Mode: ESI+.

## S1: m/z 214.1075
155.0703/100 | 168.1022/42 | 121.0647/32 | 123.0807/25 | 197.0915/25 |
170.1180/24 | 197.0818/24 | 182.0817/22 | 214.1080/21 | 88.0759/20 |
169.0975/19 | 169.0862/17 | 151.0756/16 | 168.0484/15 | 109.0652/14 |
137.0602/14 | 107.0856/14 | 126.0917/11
Composition C10H16NO4+; not identified further. Estimated probability 1.00. Eluted at 109 s.
Structure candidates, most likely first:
- Cantharidin, CC12C(=O)OC(=O)C1(C)C1CCC2O1 as [M+NH4]+ (0.30)
- kainic acid, C=C(C)C1CNC(C(=O)O)C1CC(=O)O as [M+H]+ (0.04)
- not listed (0.66)
Fragment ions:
- 88.0759 = C4H10NO+
- 107.0856 = C8H11+
- 109.0652 = C7H9O+
- 121.0647 = C8H9O+
- 123.0807 = C8H11O+
- 126.0917 = C7H12NO+
- 137.0602 = C8H9O2+
- 151.0756 = C9H11O2+
- 155.0703 = C8H11O3+
- 168.1022 = C9H14NO2+
- 169.0862 = C9H13O3+
- 170.1180 = C9H16NO2+
- 182.0817 = C9H12NO3+
- 197.0818 = C10H13O4+
- 214.1080 = C10H16NO4+ (precursor)

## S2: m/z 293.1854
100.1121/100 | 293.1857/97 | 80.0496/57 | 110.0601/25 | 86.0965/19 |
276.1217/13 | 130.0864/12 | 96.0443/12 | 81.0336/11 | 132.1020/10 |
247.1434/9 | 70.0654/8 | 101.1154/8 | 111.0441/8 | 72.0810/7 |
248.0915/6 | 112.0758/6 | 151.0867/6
Composition C16H25N2O3+; not identified further. Likely class: Carboxylic acids and derivatives. Estimated probability 0.96. Eluted at 141 s.
Structure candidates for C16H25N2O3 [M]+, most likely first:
- CC(C)CC(NC(=O)CCCC[n+]1ccccc1)C(=O)O (0.20)
- not listed (0.80)
Fragment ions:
- 70.0654 = C4H8N+
- 72.0810 = C4H10N+
- 80.0496 = C5H6N+
- 81.0336 = C5H5O+
- 86.0965 = C5H12N+
- 96.0443 = C5H6NO+
- 100.1121 = C6H14N+
- 110.0601 = C6H8NO+
- 111.0441 = C6H7O2+
- 112.0758 = C6H10NO+
- 130.0864 = C6H12NO2+
- 132.1020 = C6H14NO2+
- 151.0867 = C8H11N2O+
- 247.1434 = C14H19N2O2+
- 293.1857 = C16H25N2O3+ (precursor)

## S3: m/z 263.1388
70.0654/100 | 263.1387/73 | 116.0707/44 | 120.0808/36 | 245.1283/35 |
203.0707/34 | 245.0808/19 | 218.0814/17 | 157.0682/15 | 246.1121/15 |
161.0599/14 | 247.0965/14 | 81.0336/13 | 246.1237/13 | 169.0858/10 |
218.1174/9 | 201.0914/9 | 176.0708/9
Composition C14H19N2O3+; not identified further. Likely class: Carboxylic acids and derivatives. Estimated probability 0.90. Eluted at 139 s.
Fragment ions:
- 70.0654 = C4H8N+
- 81.0336 = C5H5O+
- 116.0707 = C5H10NO2+
- 120.0808 = C8H10N+
- 161.0599 = C10H9O2+
- 169.0858 = C9H13O3+
- 176.0708 = C10H10NO2+
- 201.0914 = C13H13O2+
- 203.0707 = C12H11O3+
- 218.0814 = C12H12NO3+
- 218.1174 = C13H16NO2+
- 245.1283 = C14H17N2O2+
- 246.1121 = C14H16NO3+
- 263.1387 = C14H19N2O3+ (precursor)

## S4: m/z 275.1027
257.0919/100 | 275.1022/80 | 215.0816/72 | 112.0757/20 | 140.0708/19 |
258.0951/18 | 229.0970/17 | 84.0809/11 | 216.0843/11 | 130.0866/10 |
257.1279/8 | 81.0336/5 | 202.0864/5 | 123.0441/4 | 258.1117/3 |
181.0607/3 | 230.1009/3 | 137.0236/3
Likely formula C14H14N2O4 ([M+H]+, ion C14H15N2O4+). Estimated probability 0.88. Eluted at 147 s.
Structure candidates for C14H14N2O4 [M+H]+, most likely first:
- O=C(O)CC1NC(C(=O)O)Cc2c1[nH]c1ccccc21 (in silico) (0.10)
- CC1(C(=O)O)NC(C(=O)O)Cc2c1[nH]c1ccccc21 (0.08)
- not listed (0.82)
Fragment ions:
- 81.0336 = C5H5O+
- 84.0809 = C5H10N+
- 112.0757 = C6H10NO+
- 123.0441 = C7H7O2+
- 140.0708 = C7H10NO2+
- 202.0864 = C12H12NO2+
- 215.0816 = C12H11N2O2+
- 229.0970 = C13H13N2O2+
- 257.0919 = C14H13N2O3+
- 275.1022 = C14H15N2O4+ (precursor)

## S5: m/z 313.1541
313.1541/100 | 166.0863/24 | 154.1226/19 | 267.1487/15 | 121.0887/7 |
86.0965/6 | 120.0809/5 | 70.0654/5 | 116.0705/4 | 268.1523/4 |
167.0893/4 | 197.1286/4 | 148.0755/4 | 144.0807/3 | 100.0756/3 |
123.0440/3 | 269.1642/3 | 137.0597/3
Likely formula C18H20N2O3 ([M+H]+, ion C18H21N2O3+). Estimated probability 0.93. Eluted at 147 s.
Structure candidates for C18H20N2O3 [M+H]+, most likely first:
- Phe-Phe, NC(Cc1ccccc1)C(=O)NC(Cc1ccccc1)C(=O)O (0.22)
- not listed (0.78)
Fragment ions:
- 70.0654 = C4H8N+
- 86.0965 = C5H12N+
- 100.0756 = C5H10NO+
- 116.0705 = C5H10NO2+
- 120.0809 = C8H10N+
- 121.0887 = C8H11N+•
- 123.0440 = C7H7O2+
- 137.0597 = C8H9O2+
- 144.0807 = C10H10N+
- 148.0755 = C9H10NO+
- 154.1226 = C9H16NO+
- 166.0863 = C9H12NO2+
- 197.1286 = C10H17N2O2+
- 267.1487 = C17H19N2O+
- 269.1642 = C17H21N2O+
- 313.1541 = C18H21N2O3+ (precursor)

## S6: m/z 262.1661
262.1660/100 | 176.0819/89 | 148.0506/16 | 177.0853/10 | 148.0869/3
Likely formula C13H19N5O ([M+H]+, ion C13H20N5O+). Estimated probability 0.99. Eluted at 153 s.
Structure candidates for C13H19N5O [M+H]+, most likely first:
- O=c1n(CCCN2CCNCC2)nc2ccccn12 (in silico) (0.15)
- not listed (0.85)
Fragment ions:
- 148.0506 = C7H6N3O+
- 176.0819 = C9H10N3O+
- 262.1660 = C13H20N5O+ (precursor)

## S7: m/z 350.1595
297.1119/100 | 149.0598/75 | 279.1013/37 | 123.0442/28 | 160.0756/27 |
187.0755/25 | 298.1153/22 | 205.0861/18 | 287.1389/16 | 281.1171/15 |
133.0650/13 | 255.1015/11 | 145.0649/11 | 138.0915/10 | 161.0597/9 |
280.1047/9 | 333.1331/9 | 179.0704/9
Composition C18H24NO6+; not identified further. Estimated probability 0.96. Eluted at 156 s.
Fragment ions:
- 123.0442 = C7H7O2+
- 133.0650 = C9H9O+
- 145.0649 = C10H9O+
- 149.0598 = C9H9O2+
- 160.0756 = C10H10NO+
- 161.0597 = C10H9O2+
- 179.0704 = C10H11O3+
- 187.0755 = C12H11O2+
- 205.0861 = C12H13O3+
- 255.1015 = C16H15O3+
- 279.1013 = C18H15O3+
- 297.1119 = C18H17O4+
- 333.1331 = C18H21O6+

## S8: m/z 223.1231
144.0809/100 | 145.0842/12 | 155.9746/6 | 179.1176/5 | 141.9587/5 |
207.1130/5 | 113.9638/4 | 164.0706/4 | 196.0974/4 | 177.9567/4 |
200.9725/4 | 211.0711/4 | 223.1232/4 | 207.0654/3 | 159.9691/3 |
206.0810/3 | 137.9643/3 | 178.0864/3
Not annotated. Eluted at 132 s.

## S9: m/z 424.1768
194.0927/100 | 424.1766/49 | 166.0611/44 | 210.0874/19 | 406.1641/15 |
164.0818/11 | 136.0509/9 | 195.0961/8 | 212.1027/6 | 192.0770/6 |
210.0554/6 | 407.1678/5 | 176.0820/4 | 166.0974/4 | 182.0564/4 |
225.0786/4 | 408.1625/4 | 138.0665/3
No annotation. Eluted at 118 s.

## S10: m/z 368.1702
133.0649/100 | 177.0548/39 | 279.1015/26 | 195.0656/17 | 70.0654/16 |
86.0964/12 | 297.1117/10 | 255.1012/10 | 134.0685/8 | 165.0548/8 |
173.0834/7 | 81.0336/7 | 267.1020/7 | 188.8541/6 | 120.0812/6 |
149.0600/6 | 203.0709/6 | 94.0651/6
Likely formula C18H22O7 ([M+NH4]+, ion C18H26NO7+). Estimated probability 0.93. Eluted at 130 s.
Structure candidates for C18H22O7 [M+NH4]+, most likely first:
- Oc1ccc(C(O)C(O)COCC(O)C(O)c2ccc(O)cc2)cc1 (0.20)
- OCC(O)C(O)c1ccc(OC(CO)C(O)c2ccccc2)c(O)c1 (in silico) (0.03)
- not listed (0.77)
Fragment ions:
- 81.0336 = C5H5O+
- 133.0649 = C9H9O+
- 149.0600 = C9H9O2+
- 165.0548 = C9H9O3+
- 177.0548 = C10H9O3+
- 195.0656 = C10H11O4+
- 203.0709 = C12H11O3+
- 255.1012 = C16H15O3+
- 267.1020 = C17H15O3+
- 279.1015 = C18H15O3+
- 297.1117 = C18H17O4+

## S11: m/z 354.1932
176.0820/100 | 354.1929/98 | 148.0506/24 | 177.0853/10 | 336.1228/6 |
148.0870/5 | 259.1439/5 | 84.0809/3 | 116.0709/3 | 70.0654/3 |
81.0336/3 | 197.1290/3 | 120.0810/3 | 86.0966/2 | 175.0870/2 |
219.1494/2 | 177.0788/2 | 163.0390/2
Likely formula C19H23N5O2 ([M+H]+, ion C19H24N5O2+). Likely class: Diazinanes. Estimated probability 0.92. Eluted at 131 s.
Structure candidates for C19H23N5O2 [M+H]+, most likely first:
- O=c1n(CCCN2CCN(c3cccc(O)c3)CC2)nc2ccccn12 (in silico) (0.09)
- O=c1n(CCCN2CCN(c3ccc(O)cc3)CC2)nc2ccccn12 (in silico) (0.04)
- O=c1n(CCCN2CCN(c3ccccc3O)CC2)nc2ccccn12 (in silico) (0.03)
- not listed (0.84)
Fragment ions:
- 148.0506 = C7H6N3O+
- 148.0870 = C8H10N3+
- 176.0820 = C9H10N3O+
- 259.1439 = C15H19N2O2+
- 354.1929 = C19H24N5O2+ (precursor)

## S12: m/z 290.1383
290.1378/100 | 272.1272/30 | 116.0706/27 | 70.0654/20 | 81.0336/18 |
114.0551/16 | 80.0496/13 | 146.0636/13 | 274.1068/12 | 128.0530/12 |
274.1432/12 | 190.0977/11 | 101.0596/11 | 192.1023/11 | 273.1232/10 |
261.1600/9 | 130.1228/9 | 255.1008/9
Composition C16H20NO4+; not identified further. Estimated probability 0.96. Eluted at 129 s.
Fragment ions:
- 70.0654 = C4H8N+
- 80.0496 = C5H6N+
- 81.0336 = C5H5O+
- 101.0596 = C5H9O2+
- 114.0551 = C5H8NO2+
- 116.0706 = C5H10NO2+
- 192.1023 = C11H14NO2+
- 255.1008 = C16H15O3+
- 272.1272 = C16H18NO3+
- 274.1068 = C15H16NO4+
- 290.1378 = C16H20NO4+ (precursor)

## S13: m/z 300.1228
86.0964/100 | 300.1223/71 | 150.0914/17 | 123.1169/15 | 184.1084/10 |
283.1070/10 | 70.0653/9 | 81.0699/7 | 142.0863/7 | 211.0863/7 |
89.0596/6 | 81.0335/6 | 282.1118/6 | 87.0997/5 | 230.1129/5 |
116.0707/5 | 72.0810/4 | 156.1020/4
Ion formula probably C17H18NO4+. Estimated probability 0.66. Eluted at 137 s.
Fragment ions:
- 70.0653 = C4H8N+
- 72.0810 = C4H10N+
- 81.0335 = C5H5O+
- 81.0699 = C6H9+
- 86.0964 = C5H12N+
- 116.0707 = C5H10NO2+
- 142.0863 = C7H12NO2+
- 150.0914 = C9H12NO+
- 282.1118 = C17H16NO3+
- 300.1223 = C17H18NO4+ (precursor)

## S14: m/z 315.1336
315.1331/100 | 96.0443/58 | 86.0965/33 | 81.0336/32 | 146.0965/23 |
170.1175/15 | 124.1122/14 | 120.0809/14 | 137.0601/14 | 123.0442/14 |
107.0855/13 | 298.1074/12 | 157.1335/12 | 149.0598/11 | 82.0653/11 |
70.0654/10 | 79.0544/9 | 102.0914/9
Likely formula C17H18N2O4 ([M+H]+, ion C17H19N2O4+). Estimated probability 0.72. Eluted at 152 s.
Structure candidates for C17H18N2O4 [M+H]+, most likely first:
- CC(Oc1cccnc1)C(=O)NC(Cc1ccccc1)C(=O)O (in silico) (0.13)
- not listed (0.87)
Fragment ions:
- 70.0654 = C4H8N+
- 79.0544 = C6H7+
- 81.0336 = C5H5O+
- 82.0653 = C5H8N+
- 86.0965 = C5H12N+
- 96.0443 = C5H6NO+
- 102.0914 = C5H12NO+
- 107.0855 = C8H11+
- 120.0809 = C8H10N+
- 123.0442 = C7H7O2+
- 124.1122 = C8H14N+
- 137.0601 = C8H9O2+
- 146.0965 = C10H12N+
- 149.0598 = C9H9O2+
- 298.1074 = C17H16NO4+
- 315.1331 = C17H19N2O4+ (precursor)

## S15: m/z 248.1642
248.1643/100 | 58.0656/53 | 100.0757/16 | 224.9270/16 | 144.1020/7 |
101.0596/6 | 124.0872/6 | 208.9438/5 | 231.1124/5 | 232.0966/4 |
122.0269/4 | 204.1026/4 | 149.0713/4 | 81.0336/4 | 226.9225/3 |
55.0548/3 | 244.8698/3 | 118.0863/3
Composition C15H22NO2+; not identified further. Estimated probability 0.98. Eluted at 119 s.
Fragment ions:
- 55.0548 = C4H7+
- 58.0656 = C3H8N+
- 81.0336 = C5H5O+
- 100.0757 = C5H10NO+
- 101.0596 = C5H9O2+
- 118.0863 = C5H12NO2+
- 144.1020 = C7H14NO2+
- 204.1026 = C12H14NO2+
- 248.1643 = C15H22NO2+ (precursor)

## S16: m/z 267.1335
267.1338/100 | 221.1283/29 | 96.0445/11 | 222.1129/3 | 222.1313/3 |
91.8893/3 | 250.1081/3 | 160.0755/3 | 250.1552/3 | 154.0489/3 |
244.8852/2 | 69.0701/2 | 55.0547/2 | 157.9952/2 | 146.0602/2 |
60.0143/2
Likely formula C13H18N2O4 ([M+H]+, ion C13H19N2O4+). Likely class: Carboxylic acids and derivatives. Estimated probability 0.84. Eluted at 106 s.
Structure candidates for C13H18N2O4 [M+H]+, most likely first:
- 4-methyl-2-[(2-pyridin-3-yloxyacetyl)amino]pentanoic acid, CC(C)CC(NC(=O)COc1cccnc1)C(=O)O (0.18)
- 3-methyl-2-[(2-pyridin-3-yloxyacetyl)amino]pentanoic acid, CCC(C)C(NC(=O)COc1cccnc1)C(=O)O (0.03)
- not listed (0.79)
Fragment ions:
- 55.0547 = C4H7+
- 69.0701 = C5H9+
- 96.0445 = C5H6NO+
- 146.0602 = C9H8NO+
- 160.0755 = C10H10NO+
- 221.1283 = C12H17N2O2+
- 222.1129 = C12H16NO3+
- 250.1081 = C13H16NO4+
- 267.1338 = C13H19N2O4+ (precursor)

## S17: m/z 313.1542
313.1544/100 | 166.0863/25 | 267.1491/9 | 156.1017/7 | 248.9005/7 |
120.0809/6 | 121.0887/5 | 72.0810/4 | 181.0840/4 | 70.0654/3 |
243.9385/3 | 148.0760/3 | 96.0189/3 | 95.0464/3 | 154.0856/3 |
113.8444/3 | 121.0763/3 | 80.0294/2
Likely formula C18H20N2O3 ([M+H]+, ion C18H21N2O3+). Estimated probability 0.92. Eluted at 109 s.
Fragment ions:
- 70.0654 = C4H8N+
- 72.0810 = C4H10N+
- 120.0809 = C8H10N+
- 121.0763 = C7H9N2+
- 121.0887 = C8H11N+•
- 148.0760 = C9H10NO+
- 154.0856 = C8H12NO2+
- 156.1017 = C8H14NO2+
- 166.0863 = C9H12NO2+
- 267.1491 = C17H19N2O+
- 313.1544 = C18H21N2O3+ (precursor)

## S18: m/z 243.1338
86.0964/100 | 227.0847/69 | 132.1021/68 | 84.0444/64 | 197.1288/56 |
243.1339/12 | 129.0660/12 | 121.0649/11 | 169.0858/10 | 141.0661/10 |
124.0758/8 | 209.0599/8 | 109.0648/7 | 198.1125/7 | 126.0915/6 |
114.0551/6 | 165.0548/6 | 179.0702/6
Likely formula C11H18N2O4 ([M+H]+, ion C11H19N2O4+). Estimated probability 0.91. Eluted at 143 s.
Structure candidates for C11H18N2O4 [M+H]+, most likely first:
- CC(C)CC1NC(=O)C(CCC(=O)O)NC1=O (0.15)
- Pyroglutamylleucine, CC(C)CC(NC(=O)C1CCC(=O)N1)C(=O)O (0.08)
- PyroglutamylIsoleucine, CCC(C)C(NC(=O)C1CCC(=O)N1)C(=O)O (0.03)
- not listed (0.74)
Fragment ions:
- 84.0444 = C4H6NO+
- 86.0964 = C5H12N+
- 109.0648 = C7H9O+
- 114.0551 = C5H8NO2+
- 121.0649 = C8H9O+
- 124.0758 = C7H10NO+
- 126.0915 = C7H12NO+
- 129.0660 = C5H9N2O2+
- 132.1021 = C6H14NO2+
- 141.0661 = C6H9N2O2+
- 165.0548 = C9H9O3+
- 169.0858 = C9H13O3+
- 179.0702 = C10H11O3+
- 197.1288 = C10H17N2O2+
- 198.1125 = C10H16NO3+
- 243.1339 = C11H19N2O4+ (precursor)

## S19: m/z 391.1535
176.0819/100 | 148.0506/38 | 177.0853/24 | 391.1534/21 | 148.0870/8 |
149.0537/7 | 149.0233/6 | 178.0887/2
No annotation. Eluted at 155 s.

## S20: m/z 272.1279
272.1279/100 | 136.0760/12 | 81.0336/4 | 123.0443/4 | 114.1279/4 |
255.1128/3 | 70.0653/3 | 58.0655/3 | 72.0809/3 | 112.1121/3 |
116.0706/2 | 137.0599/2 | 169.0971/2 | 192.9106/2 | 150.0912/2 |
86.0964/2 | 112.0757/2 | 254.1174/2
Likely formula C16H17NO3 ([M+H]+, ion C16H18NO3+). Estimated probability 0.74. Eluted at 138 s.
Fragment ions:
- 58.0655 = C3H8N+
- 70.0653 = C4H8N+
- 72.0809 = C4H10N+
- 81.0336 = C5H5O+
- 86.0964 = C5H12N+
- 112.0757 = C6H10NO+
- 116.0706 = C5H10NO2+
- 123.0443 = C7H7O2+
- 136.0760 = C8H10NO+
- 137.0599 = C8H9O2+
- 150.0912 = C9H12NO+
- 254.1174 = C16H16NO2+
- 272.1279 = C16H18NO3+ (precursor)

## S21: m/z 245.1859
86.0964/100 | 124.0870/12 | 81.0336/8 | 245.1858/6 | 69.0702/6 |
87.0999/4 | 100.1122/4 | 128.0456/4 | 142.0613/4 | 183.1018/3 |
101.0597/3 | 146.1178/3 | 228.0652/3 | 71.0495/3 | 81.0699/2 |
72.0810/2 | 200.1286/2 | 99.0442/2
Level 3: C12H24N2O3 | [M+H]+ | Leucylleucine or isomer | CC(C)CC(N)C(=O)NC(CC(C)C)C(=O)O Ambiguous: H-Leu-Ile-OH (CCC(C)C(NC(=O)C(N)CC(C)C)C(=O)O) fits too. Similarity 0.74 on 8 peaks. Eluted at 127 s.
Fragment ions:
- 72.0810 = C4H10N+
- 86.0964 = C5H12N+
- 245.1858 = C12H25N2O3+ (precursor)

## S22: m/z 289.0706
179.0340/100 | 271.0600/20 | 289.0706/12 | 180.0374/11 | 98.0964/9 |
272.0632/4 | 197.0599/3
Likely formula C15H12O6 ([M+H]+, ion C15H13O6+). Estimated probability 0.86. Eluted at 138 s.
Fragment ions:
- 179.0340 = C9H7O4+
- 271.0600 = C15H11O5+
- 289.0706 = C15H13O6+ (precursor)

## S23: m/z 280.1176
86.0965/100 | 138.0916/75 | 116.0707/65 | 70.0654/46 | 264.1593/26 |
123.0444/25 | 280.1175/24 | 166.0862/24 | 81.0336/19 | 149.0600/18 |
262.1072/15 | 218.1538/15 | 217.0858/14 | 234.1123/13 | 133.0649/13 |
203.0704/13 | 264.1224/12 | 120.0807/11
Likely formula C14H17NO5 ([M+H]+, ion C14H18NO5+). Estimated probability 0.79. Eluted at 150 s.
Fragment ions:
- 70.0654 = C4H8N+
- 81.0336 = C5H5O+
- 86.0965 = C5H12N+
- 116.0707 = C5H10NO2+
- 120.0807 = C8H10N+
- 123.0444 = C7H7O2+
- 133.0649 = C9H9O+
- 138.0916 = C8H12NO+
- 149.0600 = C9H9O2+
- 166.0862 = C9H12NO2+
- 203.0704 = C12H11O3+
- 217.0858 = C13H13O3+
- 234.1123 = C13H16NO3+
- 262.1072 = C14H16NO4+
- 280.1175 = C14H18NO5+ (precursor)

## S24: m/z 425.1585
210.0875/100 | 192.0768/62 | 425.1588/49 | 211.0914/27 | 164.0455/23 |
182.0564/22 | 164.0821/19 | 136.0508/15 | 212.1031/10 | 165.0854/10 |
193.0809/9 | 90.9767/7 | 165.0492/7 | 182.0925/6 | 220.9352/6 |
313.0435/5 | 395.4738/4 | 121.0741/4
Unassigned. Eluted at 104 s.

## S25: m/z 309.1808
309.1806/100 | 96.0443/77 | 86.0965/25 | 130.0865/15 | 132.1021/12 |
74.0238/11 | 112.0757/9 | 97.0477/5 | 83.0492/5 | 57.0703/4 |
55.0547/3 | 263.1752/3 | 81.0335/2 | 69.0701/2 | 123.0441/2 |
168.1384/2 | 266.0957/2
Ion formula probably C16H25N2O4+. Estimated probability 0.71. Eluted at 152 s.
Fragment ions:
- 57.0703 = C4H9+
- 74.0238 = C2H4NO2+
- 83.0492 = C5H7O+
- 86.0965 = C5H12N+
- 96.0443 = C5H6NO+
- 112.0757 = C6H10NO+
- 130.0865 = C6H12NO2+
- 132.1021 = C6H14NO2+
- 309.1806 = C16H25N2O4+ (precursor)

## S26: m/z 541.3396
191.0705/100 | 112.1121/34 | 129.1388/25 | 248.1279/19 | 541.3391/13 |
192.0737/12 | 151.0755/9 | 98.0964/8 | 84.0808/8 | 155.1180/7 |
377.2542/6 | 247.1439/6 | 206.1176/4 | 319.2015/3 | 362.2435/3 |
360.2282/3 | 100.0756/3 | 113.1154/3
Likely formula C30H44N4O5 ([M+H]+, ion C30H45N4O5+). Estimated probability 0.90. Eluted at 144 s.
Fragment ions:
- 84.0808 = C5H10N+
- 98.0964 = C6H12N+
- 112.1121 = C7H14N+
- 129.1388 = C7H17N2+
- 151.0755 = C9H11O2+
- 155.1180 = C8H15N2O+
- 191.0705 = C11H11O3+
- 206.1176 = C12H16NO2+
- 247.1439 = C14H19N2O2+
- 248.1279 = C14H18NO3+
- 377.2542 = C20H33N4O3+
- 541.3391 = C30H45N4O5+ (precursor)

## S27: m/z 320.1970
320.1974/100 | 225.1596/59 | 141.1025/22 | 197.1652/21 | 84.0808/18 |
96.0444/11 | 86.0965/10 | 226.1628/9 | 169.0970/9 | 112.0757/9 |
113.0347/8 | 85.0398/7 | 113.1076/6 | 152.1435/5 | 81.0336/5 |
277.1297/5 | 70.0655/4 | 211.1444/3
Composition C17H26N3O3+; not identified further. Estimated probability 0.95. Eluted at 121 s.
Fragment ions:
- 70.0655 = C4H8N+
- 81.0336 = C5H5O+
- 84.0808 = C5H10N+
- 85.0398 = C3H5N2O+
- 86.0965 = C5H12N+
- 96.0444 = C5H6NO+
- 112.0757 = C6H10NO+
- 113.0347 = C4H5N2O2+
- 113.1076 = C6H13N2+
- 141.1025 = C7H13N2O+
- 152.1435 = C10H18N+
- 169.0970 = C8H13N2O2+
- 197.1652 = C11H21N2O+
- 211.1444 = C11H19N2O2+
- 225.1596 = C12H21N2O2+
- 320.1974 = C17H26N3O3+ (precursor)

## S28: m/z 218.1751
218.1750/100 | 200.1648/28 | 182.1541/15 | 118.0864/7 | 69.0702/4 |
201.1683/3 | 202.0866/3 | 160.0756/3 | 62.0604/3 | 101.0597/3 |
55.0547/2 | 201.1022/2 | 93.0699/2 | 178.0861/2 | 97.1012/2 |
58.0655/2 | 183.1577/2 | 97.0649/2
Likely formula C11H23NO3 ([M+H]+, ion C11H24NO3+). Estimated probability 0.91. Eluted at 129 s.
Structure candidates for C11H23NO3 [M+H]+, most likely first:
- 9-(2-hydroxyethylamino)nonanoic acid, O=C(O)CCCCCCCCNCCO (0.26)
- 8-(2-hydroxyethylamino)nonanoic acid, CC(CCCCCCC(=O)O)NCCO (0.07)
- O=C(CCCCCCCCO)NCCO (in silico) (0.03)
- not listed (0.64)
Fragment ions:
- 55.0547 = C4H7+
- 58.0655 = C3H8N+
- 62.0604 = C2H8NO+
- 69.0702 = C5H9+
- 93.0699 = C7H9+
- 97.0649 = C6H9O+
- 97.1012 = C7H13+
- 101.0597 = C5H9O2+
- 118.0864 = C5H12NO2+
- 182.1541 = C11H20NO+
- 200.1648 = C11H22NO2+
- 218.1750 = C11H24NO3+ (precursor)

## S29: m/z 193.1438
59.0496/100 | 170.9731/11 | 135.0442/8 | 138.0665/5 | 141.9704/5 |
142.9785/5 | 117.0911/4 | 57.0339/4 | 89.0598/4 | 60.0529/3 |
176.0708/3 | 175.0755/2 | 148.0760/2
Likely formula C9H20O4 ([M+H]+, ion C9H21O4+). Estimated probability 0.95. Eluted at 133 s.
Structure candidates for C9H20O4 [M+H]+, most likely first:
- 2-[2-(2-hydroxypropoxy)propoxy]propan-1-ol, CC(O)COC(C)COC(C)CO (0.34)
- 3-[3-(3-hydroxypropoxy)propoxy]propan-1-ol, OCCCOCCCOCCCO (0.28)
- 1-[2-(2-hydroxypropoxy)propoxy]propan-2-ol, CC(O)COCC(C)OCC(C)O (0.05)
- not listed (0.33)
Fragment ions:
- 57.0339 = C3H5O+
- 59.0496 = C3H7O+
- 117.0911 = C6H13O2+

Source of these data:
Sample origin: Homo sapiens
Mass spectrometer: Q Exactive
Preparation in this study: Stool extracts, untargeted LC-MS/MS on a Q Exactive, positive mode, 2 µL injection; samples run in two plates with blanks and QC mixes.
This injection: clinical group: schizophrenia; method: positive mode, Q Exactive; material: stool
Title: Schizophrenia and aging study
Keywords: Metabolomics, Stool, LC/MS
MassIVE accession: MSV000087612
